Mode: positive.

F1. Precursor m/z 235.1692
79.0544 15 C6H7+
81.0700 7 C6H9+
91.0543 21 C7H7+
93.0699 22 C7H9+
105.0699 24 C8H9+
107.0856 7 C8H11+
119.0856 16 C9H11+
129.0699 9 C10H9+
133.1012 6 C10H13+
143.0856 5
145.1013 10 C11H13+ (C4H10O2 lost)
147.1169 100 C11H15+ (C4H8O2 lost)
161.1326 22 C12H17+ (C3H6O2 lost)
171.1169 37 C13H15+ (C2H8O2 lost)
189.1274 36 C13H17O+ (C2H6O lost)
235.1694 16 C15H23O2+ precursor
Assignment: The ion is C15H23O2+. RT 12.2 min.

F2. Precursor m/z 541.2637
81.0700 17 C6H9+
85.0285 20 C4H5O2+
85.0649 26 C5H9O+
93.0699 18 C7H9+
95.0855 18 C7H11+
107.0855 24 C8H11+
109.1012 19 C8H13+
119.0856 16 C9H11+
121.1012 41 C9H13+
123.0441 14 C7H7O2+
127.0390 16 C6H7O3+
133.1012 17 C10H13+
135.1168 15 C10H15+
137.0961 21 C9H13O+
145.1012 14 C11H13+
149.0962 29 C10H13O+
153.0910 17 C9H13O2+
173.1324 22 C13H17+
191.1431 18 C13H19O+
257.1899 22 C18H25O+
275.2002 100 C18H27O2+
293.2107 95 C18H29O3+
Assignment: The ion is C27H41O11+. RT 10.5 min.

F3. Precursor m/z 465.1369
201.0515 2 C10H10NaO3+
216.0760 15 C11H13NaO3+•
217.0837 16 C11H14NaO3+
227.0526 4 C8H12NaO6+
271.0427 5 C9H12NaO8+
303.0497 7
379.1362 9 C17H24NaO8+ (C3H2O3 lost)
421.1471 46 C19H26NaO9+ (CO2 lost)
465.1368 100 C20H26NaO11+ precursor
Assignment: Likely formula C20H26O11 ([M+Na]+, ion C20H26NaO11+). RT 10.1 min.
Possible structures for C20H26O11 [M+Na]+ (probability): CC=Cc1cc(OC)c(OC2OC(COC(=O)CC(=O)O)C(O)C(O)C2O)c(OC)c1 (in silico) (0.18) | something else (0.82)

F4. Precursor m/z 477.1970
73.0287 18 C3H5O2+
81.0701 35 C6H9+
85.0286 43 C4H5O2+
93.0700 44 C7H9+
105.0699 31 C8H9+
107.0856 57 C8H11+
109.0648 19 C7H9O+
113.0234 18 C5H5O3+
119.0856 17 C9H11+
121.0649 17 C8H9O+
121.1013 47 C9H13+
135.1168 20 C10H15+
145.1013 36 C11H13+
149.0963 25 C10H13O+
163.1119 100 C11H15O+
167.1069 45 C10H15O2+
169.0860 82 C9H13O3+
181.1225 24 C11H17O2+
191.1068 54 C12H15O2+
209.1173 26 C12H17O3+
227.1280 55 C12H19O4+
301.1639 19 C15H25O6+
Assignment: Likely formula C21H32O12 ([M+H]+, ion C21H33O12+). RT 10.0 min.

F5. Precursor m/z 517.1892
81.0700 1 C6H9+
86.0965 1
95.0855 1 C7H11+
109.1013 1 C8H13+
117.0336 1 C8H5O+
121.1011 1 C9H13+
135.0440 2 C8H7O2+
135.1169 1 C10H15+
145.0285 2 C9H5O2+
163.0391 15 C9H7O3+
184.0733 3 C9H12O4+•
211.1694 1 C13H23O2+
279.0645 1 C17H11O4+
279.1562 2 C14H24NaO4+
281.1346 1
323.1470 1 C15H24NaO6+
341.1573 15 C15H26NaO7+
383.1678 2 C17H28NaO8+
455.1890 5 C20H32NaO10+ (CH2O3 lost)
457.1678 1 C19H30NaO11+ (C2H4O2 lost)
499.1803 1 C21H32NaO12+ (H2O lost)
517.1893 100 C21H34NaO13+ precursor
Assignment: Likely formula C21H34O13 ([M+Na]+, ion C21H34NaO13+). RT 10.0 min.

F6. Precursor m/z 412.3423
79.0545 8 C6H7+
81.0701 7 C6H9+
93.0700 17 C7H9+
94.0652 11 C6H8N+
95.0855 14 C7H11+
97.0649 5 C6H9O+
105.0700 7 C8H9+
110.0965 10 C7H12N+
111.0806 12 C7H11O+
122.0965 29 C8H12N+
123.0805 25 C8H11O+
128.1071 37 C7H14NO+
140.1071 100 C8H14NO+
141.0910 8 C8H13O2+
158.1177 8 C8H16NO2+
272.2588 6 C16H34NO2+
394.3322 10 C24H44NO3+ (H2O lost)
412.3426 6 C24H46NO4+ precursor
Assignment: The ion is C24H46NO4+. RT 11.6 min.

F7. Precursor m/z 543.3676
79.0544 19 C6H7+
81.0701 23 C6H9+
91.0542 15 C7H7+
93.0699 20 C7H9+
95.0855 17 C7H11+
97.1012 10
105.0699 17 C8H9+
107.0855 15 C8H11+
109.1012 12 C8H13+
117.0699 9 C9H9+
119.0856 14 C9H11+
131.0856 16 C10H11+
133.1012 13 C10H13+
143.0856 12 C11H11+
145.1013 17 C11H13+
157.1013 13 C12H13+
159.1170 12 C12H15+
171.1169 12 C13H15+
183.1167 10 C14H15+
451.3200 13
525.3569 21
543.3682 100 C33H51O6+ precursor
Assignment: Level 3: related to the [M+H]+ ion of 3-O-Acetyl-16alpha-hydroxytrametenolic acid, CC(=O)OC1CCC2(C)C3=C(CCC2C1(C)C)C1(C)CC(O)C(C(CCC=C(C)C)C(=O)O)C1(C)CC3, with +CO (+27.9949 Da). Likely C33H50O6, observed as [M+H]+. The formula is firmer than the structure. RT 11.3 min.

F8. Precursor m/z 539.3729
79.0544 22 C6H7+
81.0701 30 C6H9+
91.0543 21 C7H7+
93.0700 26 C7H9+
95.0856 22 C7H11+
105.0700 23 C8H9+
109.1012 15 C8H13+
117.0700 14 C9H9+
119.0858 22 C9H11+
131.0855 16 C10H11+
133.1012 14 C10H13+
143.0856 16 C11H11+
145.1010 14 C11H13+
155.0857 15 C12H11+
157.1014 14 C12H13+
169.1014 16 C13H13+
171.1169 18 C13H15+
183.1169 16 C14H15+
195.1170 15 C15H15+
447.3267 27 C31H43O2+ (C3H8O3 lost)
521.3633 17 C34H49O4+ (H2O lost)
539.3744 100 C34H51O5+ precursor
Assignment: The ion is C34H51O5+. RT 11.6 min.

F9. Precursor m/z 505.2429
81.0337 40 C5H5O+
81.0701 61 C6H9+
85.0286 38 C4H5O2+
85.0649 40 C5H9O+
93.0699 100 C7H9+
95.0855 63 C7H11+
105.0699 54 C8H9+
107.0855 78 C8H11+
109.1012 62 C8H13+
111.0805 36 C7H11O+
119.0857 69 C9H11+
121.1012 57 C9H13+
127.0390 41 C6H7O3+
133.1012 48 C10H13+
135.1169 61 C10H15+
145.1013 47 C11H13+
147.1169 49 C11H15+
149.0962 61 C10H13O+
159.1171 32 C12H15+
173.1323 34 C13H17+
275.2002 40 C18H27O2+
487.2330 56 C27H35O8+ (H2O lost)
Assignment: The ion is C27H37O9+. RT 10.5 min.

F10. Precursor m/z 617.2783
251.0890 8 C11H16NaO5+
269.0993 4 C11H18NaO6+
287.1098 60 C11H20NaO7+
353.1567 6 C16H26NaO7+
371.1682 12 C16H28NaO8+
573.3622 3
617.2762 100 C27H46NaO14+ precursor
Assignment: Likely formula C27H46O14 ([M+Na]+, ion C27H46NaO14+). RT 10.6 min.

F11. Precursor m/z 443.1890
195.1355 4 C10H20NaO2+
357.1888 17 C16H30NaO7+ (C3H2O3 lost)
399.1992 54 C18H32NaO8+ (CO2 lost)
443.1890 100 C19H32NaO10+ precursor
Assignment: Likely formula C19H32O10 ([M+Na]+, ion C19H32NaO10+). RT 10.5 min.

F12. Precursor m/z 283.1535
79.0544 12 C6H7+
81.0700 9 C6H9+
93.0700 57 C7H9+
99.0441 22 C5H7O2+
105.0699 41 C8H9+
107.0856 53 C8H11+
119.0856 21 C9H11+
121.0649 22 C8H9O+
121.1012 49 C9H13+
135.0806 33 C9H11O+
135.1169 20 C10H15+
145.1013 46 C11H13+
147.1168 8 C11H15+
149.0962 12 C10H13O+
163.1119 100 C11H15O+
173.0960 8 C12H13O+
181.1223 15 C11H17O2+
191.1068 73 C12H15O2+ (C3H8O3 lost)
209.1176 10 C12H17O3+ (C3H6O2 lost)
227.1278 11 C12H19O4+ (C3H4O lost)
242.2840 9
283.1535 43 C15H23O5+ precursor
Assignment: Likely formula C15H22O5 ([M+H]+, ion C15H23O5+). RT 10.7 min.

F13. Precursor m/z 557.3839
79.0544 26 C6H7+
81.0701 36 C6H9+
91.0543 27 C7H7+
93.0699 37 C7H9+
95.0856 29 C7H11+
105.0700 34 C8H9+
119.0856 33 C9H11+
131.0857 27 C10H11+
133.1013 22 C10H13+
143.0857 23 C11H11+
145.1013 31 C11H13+
147.1169 28 C11H15+
157.1014 23 C12H13+
159.1170 24 C12H15+
169.1012 23 C13H13+
171.1169 30 C13H15+
183.1169 20 C14H15+
259.2057 20 C18H27O+
447.3264 31 C31H43O2+
465.3368 33 C31H45O3+ (C3H8O3 lost)
539.3736 100 C34H51O5+ (H2O lost)
557.3849 42 C34H53O6+ precursor
Assignment: The ion is C34H53O6+. RT 11.6 min.

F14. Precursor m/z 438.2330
71.0858 43 C5H11+
85.0285 15 C4H5O2+
87.0078 5 C3H3O3+
97.0284 9 C5H5O2+
99.0805 100 C6H11O+
105.0183 7 C3H5O4+
109.0284 5 C6H5O2+
127.0390 10 C6H7O3+
129.1274 14 C8H17O+
155.1430 4 C10H19O+
173.1537 58 C10H21O2+
Assignment: Likely formula C19H32O10 ([M+NH4]+, ion C19H36NO10+). RT 10.5 min.

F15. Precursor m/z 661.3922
79.0544 77 C6H7+
81.0336 100 C5H5O+
81.0700 76 C6H9+
83.0856 31 C6H11+
91.0543 63 C7H7+
93.0699 90 C7H9+
95.0491 40 C6H7O+
95.0856 44 C7H11+
105.0700 54 C8H9+
107.0856 38 C8H11+
119.0856 55 C9H11+
121.1012 55 C9H13+
129.0697 26 C10H9+
131.0855 38 C10H11+
133.1012 47 C10H13+
145.1012 31 C11H13+
147.1169 46 C11H15+
157.1013 29 C12H13+
159.1170 24 C12H15+
193.1223 59 C12H17O2+
211.1328 64 C12H19O3+
661.3948 67 C37H57O10+ precursor
Assignment: The ion is C37H57O10+. RT 12.1 min.

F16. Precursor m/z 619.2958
81.0337 25 C5H5O+
85.0649 100 C5H9O+
97.0285 15 C5H5O2+
99.0440 7 C5H7O2+
109.0285 23 C6H5O2+
127.0390 71 C6H7O3+
181.0859 10 C10H13O3+
211.0965 7 C11H15O4+
229.1072 4 C11H17O5+
247.1178 4 C11H19O6+
271.1174 41 C13H19O6+
447.3466 7
Assignment: The ion is C29H47O14+. RT 11.0 min.

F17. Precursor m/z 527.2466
81.0701 2 C6H9+
93.0699 1 C7H9+
109.1016 1 C8H13+
203.0530 2 C6H12NaO6+
245.0634 10 C8H14NaO7+
261.1829 5 C15H26NaO2+
279.1927 10 C15H28NaO3+
289.0527 12 C9H14NaO9+
423.2361 3 C21H36NaO7+
441.2472 10 C21H38NaO8+ (C3H2O3 lost)
465.2469 8 C23H38NaO8+ (CH2O3 lost)
483.2585 28 C23H40NaO9+ (CO2 lost)
509.2360 20 C24H38NaO10+ (H2O lost)
527.2472 100 C24H40NaO11+ precursor
Assignment: Likely formula C24H40O11 ([M+Na]+, ion C24H40NaO11+). RT 10.1 min.

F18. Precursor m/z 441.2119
85.0285 19 C4H5O2+
87.0077 7 C3H3O3+
93.0699 9 C7H9+
95.0855 16 C7H11+
97.0285 14 C5H5O2+
105.0183 10 C3H5O4+
105.0699 9 C8H9+
107.0855 20 C8H11+
109.1013 14 C8H13+
119.0856 35 C9H11+
121.1012 34 C9H13+
127.0390 13 C6H7O3+
133.1012 33 C10H13+
135.1168 8 C10H15+
145.1013 7 C11H13+
147.1168 11 C11H15+
161.1327 10 C12H17+
175.1482 100 C13H19+
177.1638 38 C13H21+
187.1483 10 C14H19+
193.1585 8 C13H21O+
205.1589 23 C14H21O+
Assignment: The ion is C22H33O9+. RT 11.2 min.

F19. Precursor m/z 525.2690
81.0337 15 C5H5O+
81.0701 14 C6H9+
85.0285 23 C4H5O2+
85.0649 64 C5H9O+
95.0855 19 C7H11+
99.0805 87 C6H11O+
105.0699 15 C8H9+
107.0856 12 C8H11+
109.0285 18 C6H5O2+
109.1012 13 C8H13+
119.0856 23 C9H11+
121.1012 29 C9H13+
125.0961 17 C8H13O+
127.0390 27 C6H7O3+
133.1012 17 C10H13+
147.1169 35 C11H15+
165.1276 21 C11H17O+
179.1431 18 C12H19O+
185.1326 14 C14H17+
199.1481 14 C15H19+
201.1637 15 C15H21+
259.2055 100 C18H27O+
Assignment: The ion is C27H41O10+. RT 10.4 min.

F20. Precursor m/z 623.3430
79.0545 22 C6H7+
81.0700 32 C6H9+
85.0285 22 C4H5O2+
91.0542 29 C7H7+
93.0700 32 C7H9+
95.0855 23 C7H11+
105.0700 30 C8H9+
117.0698 26 C9H9+
119.0856 22 C9H11+
129.0699 30 C10H9+
131.0856 37 C10H11+
133.1012 18 C10H13+
143.0856 30 C11H11+
145.1012 23 C11H13+
155.0857 24 C12H11+
157.1014 21 C12H13+
333.2215 21 C24H29O+
351.2323 53 C24H31O2+
369.2425 37 C24H33O3+
387.2525 18 C24H35O4+
443.2793 100 C27H39O5+
461.2897 53 C27H41O6+
Assignment: The ion is C33H51O11+. RT 10.2 min.

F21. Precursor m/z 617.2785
81.0700 1 C6H9+
85.0648 1 C5H9O+
93.0698 2 C7H9+
95.0855 1 C7H11+
107.0856 2 C8H11+
119.0855 1 C9H11+
145.1008 1 C11H13+
165.0912 1 C10H13O2+
167.0313 1 C6H8NaO4+
221.1519 2 C12H22NaO2+
245.0629 2 C8H14NaO7+
258.2790 3
269.0993 7 C11H18NaO6+
287.1097 25 C11H20NaO7+
289.0528 5 C9H14NaO9+
351.2861 1 C20H40NaO3+
353.1561 2 C16H26NaO7+
369.2978 1 C20H42NaO4+
371.1678 16 C16H28NaO8+
525.3584 3
573.3666 3
617.2760 100 C27H46NaO14+ precursor
Assignment: Likely formula C27H46O14 ([M+Na]+, ion C27H46NaO14+). Likely class: Saccharolipids. RT 10.2 min.

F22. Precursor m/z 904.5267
79.0544 22 C6H7+
81.0336 29 C5H5O+
81.0700 33 C6H9+
83.0856 16 C6H11+
85.0285 17 C4H5O2+
91.0542 21 C7H7+
93.0699 27 C7H9+
95.0492 16 C6H7O+
95.0855 24 C7H11+
105.0699 17 C8H9+
107.0855 15 C8H11+
119.0856 17 C9H11+
121.1012 17 C9H13+
131.0856 13 C10H11+
133.1012 13 C10H13+
147.1167 14 C11H15+
193.1223 37 C12H17O2+
211.1329 40 C12H19O3+
285.1692 46 C15H25O5+
335.2578 75 C21H35O3+
527.3735 12 C33H51O5+
545.3836 100 C33H53O6+
Assignment: Likely formula C45H74O17 ([M+NH4]+, ion C45H78NO17+). RT 12.0 min.

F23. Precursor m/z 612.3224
85.0649 100 C5H9O+
97.0285 40 C5H5O2+
127.0391 15 C6H7O3+
145.0499 4 C6H9O4+
181.0860 48 C10H13O3+
229.1073 14 C11H17O5+
247.1176 58 C11H19O6+
303.0493 10 C15H11O7+
304.0525 10
313.1643 5 C16H25O6+
331.1760 5 C16H27O7+
447.3456 5
Assignment: Likely formula C27H46O14 ([M+NH4]+, ion C27H50NO14+). RT 10.5 min.

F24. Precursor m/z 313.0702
81.0337 8
85.0649 5
109.0284 5
137.0234 7
160.0520 18 C10H8O2+•
177.0698 5 C14H9+
181.0649 15 C13H9O+
195.0807 8 C14H11O+
205.0650 31 C15H9O+
221.0601 14 C15H9O2+ (C2H4O4 lost)
223.0757 81 C15H11O2+ (C2H2O4 lost)
233.0598 23 C16H9O2+ (CH4O4 lost)
234.0682 5
249.0546 21 C16H9O3+ (CH2O2 + H2O lost)
251.0703 100 C16H11O3+ (CH2O3 lost)
269.0807 47 C16H13O4+ (CO2 lost)
277.0494 18 C17H9O4+ (2 H2O lost)
295.0596 55 C17H11O5+ (H2O lost)
313.0697 7 C17H13O6+ precursor
Assignment: Formula C17H12O6, ion [M+H]+. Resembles 4-(3,4-dihydroxyphenyl)-6,7-dihydroxynaphthalene-2-carboxylic acid (O=C(O)c1cc(-c2ccc(O)c(O)c2)c2cc(O)c(O)cc2c1) but not peak for peak; possibly an isomer. RT 10.8 min.

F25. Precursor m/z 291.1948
79.0544 25 C6H7+
81.0701 15 C6H9+
91.0543 18 C7H7+
93.0699 20 C7H9+
95.0855 9 C7H11+
105.0699 15 C8H9+
107.0492 8 C7H7O+
107.0856 22 C8H11+
109.0649 63 C7H9O+
117.0699 12 C9H9+
119.0855 9 C9H11+
129.0699 8 C10H9+
131.0855 16 C10H11+
135.0805 100 C9H11O+
143.0857 8 C11H11+
145.1013 11 C11H13+
149.0961 8 C10H13O+
157.1014 7 C12H13+
161.0962 9 C11H13O+
217.1590 19
273.1847 22 C18H25O2+ (H2O lost)
291.1951 46 C18H27O3+ precursor
Assignment: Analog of nandrolone (CC12CCC3C4=C(CCC3C1CCC2O)CC(=O)CC4); mass difference +15.9949, +O. Formula C18H26O3, [M+H]+. Treat the relationship as a lead only. RT 12.1 min.

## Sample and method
Organism: Solanum lycopersicum
MS platform: Q Exactive
Study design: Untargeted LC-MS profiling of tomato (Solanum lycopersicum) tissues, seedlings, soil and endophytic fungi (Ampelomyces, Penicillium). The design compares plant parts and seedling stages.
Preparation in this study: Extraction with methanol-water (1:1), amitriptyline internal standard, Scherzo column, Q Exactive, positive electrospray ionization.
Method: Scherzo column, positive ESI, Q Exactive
Time: 2 days post planting
Material: Seedling
Extract: methanol-water (1:1)
Data set: Tomato Endophyte Positive Mode
